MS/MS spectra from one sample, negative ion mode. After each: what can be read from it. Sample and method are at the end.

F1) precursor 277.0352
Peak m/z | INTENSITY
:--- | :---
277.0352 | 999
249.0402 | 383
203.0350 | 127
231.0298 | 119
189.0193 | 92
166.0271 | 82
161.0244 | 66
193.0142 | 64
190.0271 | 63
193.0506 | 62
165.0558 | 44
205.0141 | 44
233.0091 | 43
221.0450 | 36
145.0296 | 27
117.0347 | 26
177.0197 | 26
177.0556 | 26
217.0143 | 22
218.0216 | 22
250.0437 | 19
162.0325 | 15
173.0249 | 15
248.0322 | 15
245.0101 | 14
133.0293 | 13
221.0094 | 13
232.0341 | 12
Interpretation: Ion formula C13H9O7-; adduct and structure open. Estimated probability 1.00. Energy setting: 27.5.
Peak assignments: 117.0347 = C8H5O-; 145.0296 = C9H5O2-; 161.0244 = C9H5O3-; 166.0271 = C8H6O4-•; 177.0197 = C9H5O4-; 177.0556 = C10H9O3-; 190.0271 = C10H6O4-•; 193.0142 = C9H5O5-; 193.0506 = C10H9O4-; 203.0350 = C11H7O4-; 221.0450 = C11H9O5-; 231.0298 = C12H7O5-; 249.0402 = C12H9O6-; 277.0352 = C13H9O7- (precursor)

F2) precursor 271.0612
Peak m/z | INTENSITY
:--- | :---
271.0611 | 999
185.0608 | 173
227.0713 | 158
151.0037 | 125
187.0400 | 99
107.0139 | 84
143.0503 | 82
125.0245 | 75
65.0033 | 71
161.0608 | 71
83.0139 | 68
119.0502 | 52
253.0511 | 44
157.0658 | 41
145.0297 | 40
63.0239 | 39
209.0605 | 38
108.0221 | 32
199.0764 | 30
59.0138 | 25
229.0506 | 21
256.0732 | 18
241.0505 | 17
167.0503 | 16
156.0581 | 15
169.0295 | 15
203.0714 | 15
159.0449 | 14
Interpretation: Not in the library, but it fragments like Pinocembrin chalcone (O=C(C=Cc1ccccc1)c1c(O)cc(O)cc1O) offset by +15.9949 = +O. Formula C15H12O5, [M-H]-. The link is tentative. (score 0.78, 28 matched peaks). Energy setting: 27.5.
Peak assignments: 59.0138 = C2H3O2-; 63.0239 = C5H3-; 65.0033 = C4HO-; 83.0139 = C4H3O2-; 108.0221 = C6H4O2-•; 125.0245 = C6H5O3-; 143.0503 = C10H7O-; 157.0658 = C11H9O-; 159.0449 = C10H7O2-; 185.0608 = C12H9O2-; 187.0400 = C11H7O3-; 199.0764 = C13H11O2-; 209.0605 = C14H9O2-; 227.0713 = C14H11O3-; 229.0506 = C13H9O4-; 253.0511 = C15H9O4-; 271.0611 = C15H11O5- (precursor)

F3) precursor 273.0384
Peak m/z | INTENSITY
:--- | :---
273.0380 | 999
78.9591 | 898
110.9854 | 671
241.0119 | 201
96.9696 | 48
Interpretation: C7H14O9P-; most likely C7H15O9P as [M-H]-. No structure assigned. Estimated probability 1.00. Energy setting: 27.5.
Chance of each structure for C7H15O9P [M-H]-: 47% COP(=O)(O)OC1C(O)C(O)C(O)C(O)C1O; 13% COP(=O)(O)OC1OC(CO)C(O)C(O)C1O; 4% COP(=O)(O)OCC1OC(O)C(O)C(O)C1O; 36% something else
Peak assignments: 78.9591 = O3P-; 96.9696 = H2O4P-; 110.9854 = CH4O4P-; 241.0119 = C6H10O8P-; 273.0380 = C7H14O9P- (precursor)

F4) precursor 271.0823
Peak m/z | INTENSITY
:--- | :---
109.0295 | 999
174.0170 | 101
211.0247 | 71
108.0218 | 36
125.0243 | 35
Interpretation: C12H15O7-; most likely C12H16O7 as [M-H]-. No structure assigned. Estimated probability 0.91. Energy setting: 27.5.
Chance of each structure for C12H16O7 [M-H]-: 41% Pyrocatechol monoglucoside, OCC1OC(Oc2ccccc2O)C(O)C(O)C1O; 9% 6-(hydroxymethyl)-5-(2-hydroxyphenoxy)oxane-2,3,4-triol, OCC1OC(O)C(O)C(O)C1Oc1ccccc1O; 3% 2-(hydroxymethyl)-6-(3-hydroxyphenoxy)oxane-3,4,5-triol, OCC1OC(Oc2cccc(O)c2)C(O)C(O)C1O; 3% 6-(hydroxymethyl)-3-(4-hydroxyphenoxy)oxane-2,4,5-triol, OCC1OC(O)C(Oc2ccc(O)cc2)C(O)C1O; 44% something else
Peak assignments: 109.0295 = C6H5O2-; 174.0170 = C6H6O6-•; 211.0247 = C9H7O6-

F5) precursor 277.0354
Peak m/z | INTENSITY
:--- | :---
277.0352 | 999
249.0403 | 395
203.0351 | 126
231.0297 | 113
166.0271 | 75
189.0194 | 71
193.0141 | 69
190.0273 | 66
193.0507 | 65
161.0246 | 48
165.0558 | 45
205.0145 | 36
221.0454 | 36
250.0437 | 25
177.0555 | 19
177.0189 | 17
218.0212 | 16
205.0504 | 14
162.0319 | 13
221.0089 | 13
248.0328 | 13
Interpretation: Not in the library, but it fragments like Purpurogallin (O=c1cccc2cc(O)c(O)c(O)c2c1O) offset by +58.0055 = +C2H2O2. Likely C13H10O7, observed as [M-H]-. The formula is firmer than the structure. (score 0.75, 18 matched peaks). Energy setting: 27.5.
Peak assignments: 161.0246 = C9H5O3-; 177.0189 = C9H5O4-; 177.0555 = C10H9O3-; 190.0273 = C10H6O4-•; 193.0507 = C10H9O4-; 203.0351 = C11H7O4-; 205.0504 = C11H9O4-; 221.0454 = C11H9O5-; 231.0297 = C12H7O5-; 249.0403 = C12H9O6-; 277.0352 = C13H9O7- (precursor)

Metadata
Organism listed for the study: Toxicodendron succedaneum
Instrument: Q Exactive
Dataset: Reference metabolome of Toxicodendron succedaneum, several tissues, redundant spectra removed
